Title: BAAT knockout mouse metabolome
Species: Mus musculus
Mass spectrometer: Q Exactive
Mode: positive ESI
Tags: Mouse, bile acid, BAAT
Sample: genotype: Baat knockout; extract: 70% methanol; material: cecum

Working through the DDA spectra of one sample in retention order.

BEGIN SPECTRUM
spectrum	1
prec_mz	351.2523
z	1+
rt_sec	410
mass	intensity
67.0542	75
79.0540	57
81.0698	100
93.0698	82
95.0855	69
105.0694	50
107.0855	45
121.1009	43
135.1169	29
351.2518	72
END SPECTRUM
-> The ion is C21H35O4+.
Assigned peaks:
- 67.0542: C5H7+
- 79.0540: C6H7+
- 81.0698: C6H9+
- 93.0698: C7H9+
- 95.0855: C7H11+
- 105.0694: C8H9+
- 107.0855: C8H11+
- 121.1009: C9H13+
- 135.1169: C10H15+
- 351.2518: precursor

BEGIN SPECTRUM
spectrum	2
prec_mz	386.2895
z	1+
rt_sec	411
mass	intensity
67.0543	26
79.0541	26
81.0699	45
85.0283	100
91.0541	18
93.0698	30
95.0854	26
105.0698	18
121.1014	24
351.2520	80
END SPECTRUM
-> Lipid: CAR 14:1;O (C21H39NO5, [M+H]+).
Assigned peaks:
- 67.0543: C5H7+
- 79.0541: C6H7+
- 81.0699: C6H9+
- 85.0283: C4H5O2+
- 91.0541: C7H7+
- 93.0698: C7H9+
- 95.0854: C7H11+
- 105.0698: C8H9+
- 121.1014: C9H13+
- 351.2520: C21H35O4+ loss of H2O + NH3

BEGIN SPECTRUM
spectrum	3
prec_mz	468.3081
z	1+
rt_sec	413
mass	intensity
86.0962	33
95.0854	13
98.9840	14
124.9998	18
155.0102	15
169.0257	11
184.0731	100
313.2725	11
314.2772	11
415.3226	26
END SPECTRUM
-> Lipid: LPC 14:0 (C22H46NO7P, [M+H]+).
Assigned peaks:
- 86.0962: C5H12N+
- 95.0854: C7H11+
- 98.9840: H4O4P+
- 124.9998: C2H6O4P+
- 155.0102: C3H8O5P+
- 169.0257: C4H10O5P+
- 184.0731: C5H15NO4P+
- 313.2725: C19H37O3+ loss of C3H10NO4P

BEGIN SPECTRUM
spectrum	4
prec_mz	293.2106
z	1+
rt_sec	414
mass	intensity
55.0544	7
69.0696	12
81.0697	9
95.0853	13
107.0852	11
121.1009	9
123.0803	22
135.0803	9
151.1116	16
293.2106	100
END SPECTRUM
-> The ion is C18H29O3+.
Structure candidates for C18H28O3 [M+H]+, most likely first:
- 11-[3-[(Z)-pent-2-enyl]oxiren-2-yl]undec-9-enoic acid, CCC=CCC1=C(CC=CCCCCCCCC(=O)O)O1: 0.09
- FA 18:4+1O, CCC=CCC1C(=O)C=CC1CCCCCCCC(=O)O: 0.06
- etherolenic acid, CCC=CC=COC=CC=CCCCCCCCC(=O)O: 0.06
- colnelenic acid, CCC=CCC=CC=COC=CCCCCCCC(=O)O: 0.04
- not listed: 0.75
Assigned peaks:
- 55.0544: C4H7+
- 69.0696: C5H9+
- 81.0697: C6H9+
- 95.0853: C7H11+ loss of C11H18O3
- 107.0852: C8H11+ loss of C10H18O3
- 121.1009: C9H13+ loss of C9H16O3
- 123.0803: C8H11O+ loss of C10H18O2
- 135.0803: C9H11O+ loss of C9H18O2
- 151.1116: C10H15O+ loss of C8H14O2
- 293.2106: precursor

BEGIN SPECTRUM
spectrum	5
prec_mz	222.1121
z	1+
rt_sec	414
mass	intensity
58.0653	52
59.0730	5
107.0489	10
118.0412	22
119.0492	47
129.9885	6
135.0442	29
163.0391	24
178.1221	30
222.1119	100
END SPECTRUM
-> The ion is C12H16NO3+.
Assigned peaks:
- 58.0653: C3H8N+ loss of C9H8O3
- 107.0489: C7H7O+ loss of C5H9NO2
- 118.0412: C8H6O+•
- 119.0492: C8H7O+ loss of C4H9NO2
- 135.0442: C8H7O2+ loss of C4H9NO
- 163.0391: C9H7O3+ loss of C3H9N
- 178.1221: C11H16NO+ loss of CO2
- 222.1119: precursor

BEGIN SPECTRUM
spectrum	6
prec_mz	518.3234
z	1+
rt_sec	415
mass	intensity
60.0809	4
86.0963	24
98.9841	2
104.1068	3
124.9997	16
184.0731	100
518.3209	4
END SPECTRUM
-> Fragments are those of a lysophosphatidylcholine. Mass fits LPC 18:3, C26H48NO7P, as [M+H]+.
Assigned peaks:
- 60.0809: C3H10N+
- 86.0963: C5H12N+
- 124.9997: C2H6O4P+
- 184.0731: C5H15NO4P+
- 518.3209: precursor

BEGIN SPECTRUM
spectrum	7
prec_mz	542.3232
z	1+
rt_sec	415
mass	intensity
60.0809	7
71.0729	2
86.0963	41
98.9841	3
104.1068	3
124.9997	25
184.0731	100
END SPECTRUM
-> LPC 20:5, C28H48NO7P, [M+H]+; lysophosphatidylcholine by its class-specific fragments. Double-bond position and branching are not determined.
Assigned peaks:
- 60.0809: C3H10N+
- 86.0963: C5H12N+
- 124.9997: C2H6O4P+
- 184.0731: C5H15NO4P+

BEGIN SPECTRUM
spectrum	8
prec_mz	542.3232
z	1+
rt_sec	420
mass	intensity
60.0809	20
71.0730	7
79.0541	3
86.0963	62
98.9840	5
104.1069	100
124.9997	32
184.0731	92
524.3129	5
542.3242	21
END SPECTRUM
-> Lipid: LPC 20:5 (C28H48NO7P, [M+H]+).
Assigned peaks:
- 60.0809: C3H10N+
- 86.0963: C5H12N+
- 98.9840: H4O4P+
- 104.1069: C5H14NO+
- 124.9997: C2H6O4P+
- 184.0731: C5H15NO4P+
- 524.3129: C28H47NO6P+ loss of H2O
- 542.3242: precursor
